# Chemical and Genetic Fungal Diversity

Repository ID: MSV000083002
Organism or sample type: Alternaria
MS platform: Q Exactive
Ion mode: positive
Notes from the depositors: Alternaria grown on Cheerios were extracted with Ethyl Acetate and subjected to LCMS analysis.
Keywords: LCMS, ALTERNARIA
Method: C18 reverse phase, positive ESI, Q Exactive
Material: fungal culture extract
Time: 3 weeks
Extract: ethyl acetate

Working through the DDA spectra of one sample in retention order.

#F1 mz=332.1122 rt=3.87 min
strong (>30%): 201.0179
medium (5-30%): 314.1016 [C17H16NO5+ loss of H2O] 232.0599 [C12H10NO4+ loss of C5H8O2] 286.1068 [C16H16NO4+ loss of CH2O2] 271.0953 [C16H15O4+ loss of CH3NO2] 202.0211 270.1119 [C16H16NO3+ loss of CH2O3] 231.0520
weak (<5%): 288.1224 [C16H18NO4+ loss of CO2] 175.0386 [C10H7O3+ loss of C7H11NO3]
Likely formula C17H17NO6 ([M+H]+, ion C17H18NO6+).

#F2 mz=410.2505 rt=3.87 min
strong (>30%): 410.2502 [precursor] 324.1773 [C15H27NNaO5+ loss of C5H10O]
medium (5-30%): 392.2389 [C20H35NNaO5+ loss of H2O] 325.1807
weak (<5%): 391.2268 202.0212 201.0179 232.0599 233.0633 289.1259
The ion is C20H37NNaO6+.

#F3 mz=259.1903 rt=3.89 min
strong (>30%): 95.0854 [C7H11+ loss of C7H16O4] 121.1010 177.1635 [C13H21+ loss of CH6O4] 187.1480 [C14H19+ loss of H8O4] 223.1691 [C14H23O2+ loss of 2 H2O] 81.0698 [C6H9+ loss of C8H18O4] 205.1585 [C14H21O+ loss of 3 H2O] 109.1010 [C8H13+ loss of C6H14O4] 153.0478 107.0854 [C8H11+ loss of C6H16O4]
Likely formula C14H26O4 ([M+H]+, ion C14H27O4+).

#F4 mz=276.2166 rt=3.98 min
strong (>30%): 167.1427 [C11H19O+ loss of C3H11NO3] 97.1010 [C7H13+ loss of C7H17NO4] 149.1322 [C11H17+ loss of C3H13NO4] 223.1688 [C14H23O2+ loss of 2 H2O + NH3]
medium (5-30%): 83.0854 [C6H11+ loss of C8H19NO4] 107.0854 [C8H11+ loss of C6H19NO4] 205.1584 [C14H21O+ loss of H9NO3] 109.1010 [C8H13+ loss of C6H17NO4] 139.1479 [C10H19+ loss of C4H11NO4] 121.1010
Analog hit: 2-[(2R,5S)-5-[(2S)-2-hydroxybutyl]oxolan-2-yl]propanoic acid | CCC(O)CC1CCC(C(C)C(=O)O)O1 | [M+NH4]+ | delta +42.0470 | +C3H6. That gives C14H26O4 ([M+NH4]+). Treat the relationship as a lead only.

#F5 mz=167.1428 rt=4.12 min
strong (>30%): 123.1166 [C9H15+ loss of C2H4O] 109.1010 [C8H13+ loss of C3H6O] 167.1427 [precursor] 149.1322 [C11H17+ loss of H2O] 121.1010
medium (5-30%): 83.0854 [C6H11+ loss of C5H8O] 95.0854 [C7H11+ loss of C4H8O] 107.0854 [C8H11+ loss of C3H8O] 111.0803 [C7H11O+ loss of C4H8] 81.0698 [C6H9+ loss of C5H10O]
The ion is C11H19O+.

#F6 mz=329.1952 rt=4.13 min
strong (>30%): 143.0701 [C7H11O3+ loss of C10H18O3] 115.0752 [C6H11O2+]
medium (5-30%): 97.0647 [C6H9O+] 74.0963 121.1010
weak (<5%): 109.1011 [C8H13+] 144.0734 293.1744 149.0960 311.1834
Ion formula probably C17H29O6+.

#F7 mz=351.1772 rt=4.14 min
strong (>30%): 351.1768 [precursor]
medium (5-30%): 277.1770 [C15H26NaO3+ loss of C2H2O3] 333.1672 [C17H26NaO5+ loss of H2O]
weak (<5%): 289.1766 [C16H26NaO3+ loss of CH2O3] 333.2045 305.1721 [C16H26NaO4+ loss of CH2O2] 278.1806 81.0698 [C6H9+] 95.0853 [C7H11+] 307.0357
Likely formula C17H28O6 ([M+Na]+, ion C17H28NaO6+).

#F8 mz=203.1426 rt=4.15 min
strong (>30%): 203.1425 [precursor] 175.1478 [C13H19+ loss of CO]
medium (5-30%): 133.1010 [C10H13+ loss of C4H6O] 161.1322 [C12H17+ loss of C2H2O] 185.1322 [C14H17+ loss of H2O] 161.0958 [C11H13O+ loss of C3H6] 147.1166 [C11H15+ loss of C3H4O] 119.0854 [C9H11+ loss of C5H8O] 188.1192 [C13H16O+•] 95.0854 [C7H11+ loss of C7H8O]
The ion is C14H19O+.
